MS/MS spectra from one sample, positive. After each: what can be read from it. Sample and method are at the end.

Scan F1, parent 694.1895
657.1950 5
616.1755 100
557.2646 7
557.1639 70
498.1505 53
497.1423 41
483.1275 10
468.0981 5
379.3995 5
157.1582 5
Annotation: No confident match or formula. tR 88 s. Energy setting: 50.

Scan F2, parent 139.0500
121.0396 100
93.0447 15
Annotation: C6H7N2O2+; most likely C6H6N2O2 as [M+H]+. No structure assigned. Confidence 0.93. tR 99 s. Energy setting: 50.
Structure candidates for C6H6N2O2 [M+H]+, most likely first: Urocanic acid, O=C(O)C=Cc1cnc[nH]1 41%; 2-aminonicotinic acid, Nc1ncccc1C(=O)O 4%; not listed 55%
Peak formulas, by exact mass: m/z 93.0447 C5H5N2+ loss of CH2O2; m/z 121.0396 C6H5N2O+ loss of H2O

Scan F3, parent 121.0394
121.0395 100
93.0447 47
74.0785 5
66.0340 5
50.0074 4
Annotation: Composition C6H5N2O+; not identified further. Confidence 1.00. tR 101 s. Energy setting: 50.
Peak formulas, by exact mass: m/z 66.0340 C4H4N+ loss of C2HNO; m/z 93.0447 C5H5N2+ loss of CO; m/z 121.0395 precursor

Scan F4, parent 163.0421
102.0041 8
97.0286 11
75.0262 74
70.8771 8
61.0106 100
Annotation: Composition C6H11O3S+; not identified further. Confidence 1.00. tR 101 s. Energy setting: 50.
Peak formulas, by exact mass: m/z 61.0106 C2H5S+; m/z 75.0262 C3H7S+ loss of C3H4O3; m/z 97.0286 C5H5O2+ loss of CH6OS

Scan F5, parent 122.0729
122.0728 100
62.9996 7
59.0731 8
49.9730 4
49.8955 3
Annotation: Composition C5H13ClN+; not identified further. Class: Organonitrogen compounds. Confidence 0.92. tR 113 s. Energy setting: 50.
Peak formulas, by exact mass: m/z 62.9996 C2H4Cl+ loss of C3H9N; m/z 122.0728 precursor

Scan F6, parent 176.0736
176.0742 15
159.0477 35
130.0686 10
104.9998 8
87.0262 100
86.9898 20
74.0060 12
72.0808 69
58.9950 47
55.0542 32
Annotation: Level 3: related to the [M+H]+ ion of S-allyl-L-cysteine, C=CCSCC(N)C(=O)O, with +CH2 (+14.0157 Da). So [M+H]+ of C7H13NO2S. The formula is firmer than the structure. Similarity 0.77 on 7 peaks. tR 118 s. Energy setting: 50.
Peak formulas, by exact mass: m/z 55.0542 C4H7+; m/z 58.9950 C2H3S+; m/z 74.0060 C2H4NS+; m/z 86.9898 C3H3OS+ loss of C4H11NO; m/z 87.0262 C4H7S+ loss of C3H7NO2; m/z 130.0686 C6H12NS+ loss of CH2O2; m/z 159.0477 C7H11O2S+ loss of NH3; m/z 176.0742 precursor

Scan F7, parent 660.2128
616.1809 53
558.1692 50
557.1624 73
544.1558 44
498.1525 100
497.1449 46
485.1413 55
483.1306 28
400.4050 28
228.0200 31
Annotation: Not annotated. tR 121 s. Energy setting: 50.

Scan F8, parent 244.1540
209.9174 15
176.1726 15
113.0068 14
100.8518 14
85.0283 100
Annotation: Composition C12H22NO4+; not identified further. Confidence 0.98. tR 122 s. Energy setting: 50.
Peak formulas, by exact mass: m/z 85.0283 C4H5O2+

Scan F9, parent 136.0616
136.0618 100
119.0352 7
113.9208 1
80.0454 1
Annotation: Composition C5H6N5+; not identified further. Confidence 1.00. tR 140 s. Energy setting: 50.
Peak formulas, by exact mass: m/z 119.0352 C5H3N4+ loss of NH3; m/z 136.0618 precursor

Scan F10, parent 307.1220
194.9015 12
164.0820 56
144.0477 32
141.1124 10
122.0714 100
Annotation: Composition C14H19N4O2S+; not identified further. Confidence 0.96. tR 159 s. Energy setting: 50.
Structure candidates for C14H19N4O2S [M]+, most likely first: CC(=O)Nc1ccc(C[n+]2csc(CCO)c2C)c(N)n1 8%; CC(=O)OCCc1sc[n+](Cc2cnc(C)nc2N)c1C 4%; not listed 88%
Peak formulas, by exact mass: m/z 122.0714 C6H8N3+; m/z 144.0477 C6H10NOS+; m/z 164.0820 C8H10N3O+

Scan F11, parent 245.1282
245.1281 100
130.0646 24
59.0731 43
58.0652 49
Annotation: Composition C14H17N2O2+; not identified further. Confidence 1.00. tR 185 s. Energy setting: 50.
Peak formulas, by exact mass: m/z 58.0652 C3H8N+; m/z 130.0646 C9H8N+; m/z 245.1281 precursor

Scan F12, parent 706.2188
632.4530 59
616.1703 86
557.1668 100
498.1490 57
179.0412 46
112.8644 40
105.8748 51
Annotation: Unknown. tR 186 s. Energy setting: 50.

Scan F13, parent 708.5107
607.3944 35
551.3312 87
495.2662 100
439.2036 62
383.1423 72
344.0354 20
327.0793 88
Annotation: No confident match or formula. tR 198 s. Energy setting: 50.

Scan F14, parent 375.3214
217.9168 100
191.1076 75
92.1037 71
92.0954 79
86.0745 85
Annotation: Unassigned. tR 234 s. Energy setting: 50.

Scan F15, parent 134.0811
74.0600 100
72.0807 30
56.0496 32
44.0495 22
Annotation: C5H12NO3+; most likely C5H11NO3 as [M+H]+. No structure assigned. Class: Carboxylic acids and derivatives. Confidence 0.98. tR 264 s. Energy setting: 50.
Peak formulas, by exact mass: m/z 44.0495 C2H6N+ loss of C3H6O3; m/z 56.0496 C3H6N+ loss of C2H6O3; m/z 72.0807 C4H10N+ loss of CH2O3; m/z 74.0600 C3H8NO+ loss of C2H4O2

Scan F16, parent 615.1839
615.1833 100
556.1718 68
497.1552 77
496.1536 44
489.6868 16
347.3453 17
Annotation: Not annotated. tR 283 s. Energy setting: 50.

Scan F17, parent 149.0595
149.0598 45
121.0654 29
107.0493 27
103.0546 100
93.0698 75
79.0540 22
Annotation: C9H9O2+; most likely C9H8O2 as [M+H]+. No structure assigned. Confidence 0.85. tR 290 s. Energy setting: 50.
Structure candidates for C9H8O2 [M+H]+, most likely first: 3-Isochromanone, O=C1Cc2ccccc2CO1 14%; not listed 86%
Peak formulas, by exact mass: m/z 79.0540 C6H7+ loss of C3H2O2; m/z 93.0698 C7H9+ loss of C2O2; m/z 103.0546 C8H7+ loss of CH2O2; m/z 107.0493 C7H7O+ loss of C2H2O; m/z 121.0654 C8H9O+ loss of CO; m/z 149.0598 precursor

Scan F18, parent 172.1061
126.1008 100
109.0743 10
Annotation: Not annotated. tR 294 s. Energy setting: 50.

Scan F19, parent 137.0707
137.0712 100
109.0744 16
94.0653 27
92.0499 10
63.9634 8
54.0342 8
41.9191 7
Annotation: Composition C7H9N2O+; not identified further. Confidence 1.00. tR 297 s. Energy setting: 50.
Peak formulas, by exact mass: m/z 54.0342 C3H4N+ loss of C4H5NO; m/z 92.0499 C6H6N+ loss of CH3NO; m/z 94.0653 C6H8N+ loss of HNCO; m/z 137.0712 precursor

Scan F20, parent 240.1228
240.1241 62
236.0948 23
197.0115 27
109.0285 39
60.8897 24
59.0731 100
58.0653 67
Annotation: Composition C12H18NO4+; not identified further. Confidence 0.98. tR 304 s. Energy setting: 50.
Peak formulas, by exact mass: m/z 58.0653 C3H8N+; m/z 109.0285 C6H5O2+; m/z 240.1241 precursor

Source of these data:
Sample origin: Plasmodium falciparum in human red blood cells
Instrument: Thermo Orbitrap Exploris 240
Health: infected
Strain: PfD7-GFP
Material: red blood cells
Time: 8 h
Treatment: vehicle (DMSO)
Sample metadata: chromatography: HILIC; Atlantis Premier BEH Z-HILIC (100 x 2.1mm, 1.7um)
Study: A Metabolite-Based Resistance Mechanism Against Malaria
